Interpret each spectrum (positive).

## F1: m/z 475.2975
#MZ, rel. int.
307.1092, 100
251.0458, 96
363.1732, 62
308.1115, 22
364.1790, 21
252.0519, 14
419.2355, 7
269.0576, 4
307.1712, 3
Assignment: Ion C28H44O4P+, likely [M+H]+ of C28H43O4P; structure open. Class: Organic phosphoric acids and derivatives. Estimated probability 0.90. It comes off at 8.4 min.
Possible structures for C28H43O4P [M+H]+ (probability): bis(2,4-ditert-butylphenyl) hydrogen phosphate, CC(C)(C)c1ccc(OP(=O)(O)Oc2ccc(C(C)(C)C)cc2C(C)(C)C)c(C(C)(C)C)c1 0.30 | bis(2,6-ditert-butylphenyl) hydrogen phosphate, CC(C)(C)c1cccc(C(C)(C)C)c1OP(=O)(O)Oc1c(C(C)(C)C)cccc1C(C)(C)C 0.07 | CC(C)(C)CC(C)(C)c1ccc(OP(=O)(O)Oc2ccc(C(C)(C)CC(C)(C)C)cc2)cc1 0.04 | bis(3,5-ditert-butylphenyl) hydrogen phosphate, CC(C)(C)c1cc(OP(=O)(O)Oc2cc(C(C)(C)C)cc(C(C)(C)C)c2)cc(C(C)(C)C)c1 0.03 | something else 0.56
Fragment ions: 251.0458: C12H12O4P+ | 307.1092: C16H20O4P+ | 363.1732: C20H28O4P+ | 419.2355: C24H36O4P+ (loss of C4H8)

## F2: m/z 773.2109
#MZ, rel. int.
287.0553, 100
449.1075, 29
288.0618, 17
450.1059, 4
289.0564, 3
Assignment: Ion formula C33H41O21+; adduct and structure open. Class: Flavonoids. Estimated probability 1.00. It comes off at 3.0 min.
Fragment ions: 287.0553: C15H11O6+ | 288.0618: C15H12O6+• | 449.1075: C21H21O11+

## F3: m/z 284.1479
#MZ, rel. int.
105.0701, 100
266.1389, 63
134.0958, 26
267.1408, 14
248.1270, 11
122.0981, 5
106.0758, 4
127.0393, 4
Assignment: Ion C14H22NO5+, likely [M+H]+ of C14H21NO5; structure open. Estimated probability 0.99. It comes off at 0.7 min.
Possible structures for C14H21NO5 [M+H]+ (probability): 3,4,5,6-tetrahydroxy-2-(2-phenylethylamino)hexanal, O=CC(NCCc1ccccc1)C(O)C(O)C(O)CO 0.14 | OCC1OC(O)(CNCCc2ccccc2)C(O)C1O (in silico) 0.05 | OC1COC(O)(CNCCc2ccccc2)C(O)C1O (in silico) 0.05 | OCC1(O)OC(CNCCc2ccccc2)C(O)C1O 0.03 | something else 0.73
Fragment ions: 105.0701: C8H9+ | 127.0393: C6H7O3+ | 134.0958: C9H12N+ | 248.1270: C14H18NO3+ (loss of 2 H2O) | 266.1389: C14H20NO4+ (loss of H2O)

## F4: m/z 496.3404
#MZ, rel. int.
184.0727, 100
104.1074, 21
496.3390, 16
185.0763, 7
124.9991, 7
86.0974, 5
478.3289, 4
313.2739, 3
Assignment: Fragments are those of a lysophosphatidylcholine. Mass fits LPC 16:0, C24H50NO7P, as [M+H]+. It comes off at 7.1 min.
Fragment ions: 86.0974: C5H12N+ | 104.1074: C5H14NO+ | 124.9991: C2H6O4P+ | 184.0727: C5H15NO4P+ | 496.3390: C24H51NO7P+ precursor

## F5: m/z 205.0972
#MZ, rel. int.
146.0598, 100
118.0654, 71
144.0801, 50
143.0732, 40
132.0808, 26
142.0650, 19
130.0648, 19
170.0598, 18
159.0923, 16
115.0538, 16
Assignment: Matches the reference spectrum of Tryptophan. Formula C11H12N2O2, ion [M+H]+, structure NC(Cc1c[nH]c2ccccc12)C(=O)O. Belongs to Organoheterocyclic compounds > Indoles and derivatives. It comes off at 0.9 min.
Fragment ions: 115.0538: C9H7+ (loss of C2H6N2O2) | 118.0654: C8H8N+ (*c1c[nH]c2ccccc12) | 130.0648: C9H8N+ indolylmethyl (quinolinium) | 132.0808: C9H10N+ (*Cc1c[nH]c2ccccc12) | 142.0650: C10H8N+ (loss of CH5NO2) | 143.0732: C10H9N+• | 144.0801: C10H10N+ (loss of CH3NO2) | 146.0598: C9H8NO+ (loss of C2H5NO) | 159.0923: C10H11N2+ tryptophan immonium | 170.0598: C11H8NO+ (loss of H2O + NH3)

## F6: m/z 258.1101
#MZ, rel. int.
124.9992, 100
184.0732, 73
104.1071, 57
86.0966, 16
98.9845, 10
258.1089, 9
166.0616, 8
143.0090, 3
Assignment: Putatively Glycero-3-phosphocholine (C8H20NO6P, [M+H]+): C[N+](C)(C)CCOP(=O)([O-])OCC(O)CO. Compound class: Glycerophospholipids. It comes off at 0.3 min.
Fragment ions: 86.0966: C5H12N+ | 98.9845: H4O4P+ | 104.1071: C5H14NO+ choline | 124.9992: C2H6O4P+ | 184.0732: C5H15NO4P+ phosphocholine head group | 258.1089: C8H21NO6P+ precursor

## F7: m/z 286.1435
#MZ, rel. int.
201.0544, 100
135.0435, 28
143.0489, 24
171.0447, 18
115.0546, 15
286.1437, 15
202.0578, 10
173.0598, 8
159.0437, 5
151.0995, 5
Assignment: [M+H]+ of Piperine (C17H19NO3); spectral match. c12cc(C=CC=CC(=O)N3CCCCC3)ccc1OCO2. Compound class: Alkaloids and derivatives. It comes off at 6.0 min.
Fragment ions: 115.0546: C9H7+ | 135.0435: C8H7O2+ | 143.0489: C10H7O+ | 159.0437: C10H7O2+ | 171.0447: C11H7O2+ | 173.0598: C11H9O2+ (*C=CC=Cc1ccc2c(c1)OCO2) | 201.0544: C12H9O3+ (*C(=O)C=CC=Cc1ccc2c(c1)OCO2) | 286.1437: C17H20NO3+ precursor

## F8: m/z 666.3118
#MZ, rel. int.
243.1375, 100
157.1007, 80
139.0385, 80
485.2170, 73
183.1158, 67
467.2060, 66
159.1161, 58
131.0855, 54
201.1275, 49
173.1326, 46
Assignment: Formula C33H47NO13, ion [M+H]+. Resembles Natamycin (OC1CC2(O)CC(O)CC3OC3C=CC(=O)OC(C)CC=CC=CC=CC=CC(OC3OC(C)C(O)C(N)C3O)CC(O2)C1C(=O)O) but not peak for peak; possibly an isomer. (Organic oxygen compounds > Organooxygen compounds). It comes off at 4.8 min.
Fragment ions: 131.0855: C10H11+ | 139.0385: C7H7O3+ | 157.1007: C12H13+ | 159.1161: C12H15+ | 173.1326: C13H17+ | 201.1275: C14H17O+ | 243.1375: C16H19O2+ | 485.2170: C27H33O8+

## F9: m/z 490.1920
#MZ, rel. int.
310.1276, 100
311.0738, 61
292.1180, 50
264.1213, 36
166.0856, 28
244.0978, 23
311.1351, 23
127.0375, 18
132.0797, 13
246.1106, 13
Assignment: Ion C21H32NO12+, likely [M+H]+ of C21H31NO12; structure open. Class: Carboxylic acids and derivatives. Estimated probability 0.96. It comes off at 0.6 min.
Possible structures for C21H31NO12 [M+H]+ (probability): O=C(O)C(Cc1ccccc1)NCC1(O)OCC(O)C(OC2OC(CO)C(O)C(O)C2O)C1O 0.24 | O=C(O)C(Cc1ccccc1)NCC1(O)OC(CO)C(OC2OC(CO)C(O)C(O)C2O)C1O (in silico) 0.06 | something else 0.70
Fragment ions: 166.0856: C9H12NO2+ | 244.0978: C14H14NO3+ | 292.1180: C15H18NO5+ | 310.1276: C15H20NO6+ | 311.1351: C12H23O9+

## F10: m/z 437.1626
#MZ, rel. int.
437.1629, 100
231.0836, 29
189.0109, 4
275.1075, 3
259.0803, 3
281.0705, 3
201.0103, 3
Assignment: Ion C16H30NaO12+, likely [M+Na]+ of C16H30O12; structure open. This ion alone may not settle the call. Estimated probability 0.90. It comes off at 0.5 min.
Fragment ions: 231.0836: C8H16NaO6+ | 437.1629: C16H30NaO12+ precursor

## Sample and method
Source given for the study: food metagenome
MS platform: maXis
Sample: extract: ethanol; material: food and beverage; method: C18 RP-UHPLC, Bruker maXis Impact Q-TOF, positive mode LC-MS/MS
Project: Global Foodomics dataset 3500
Keywords: food
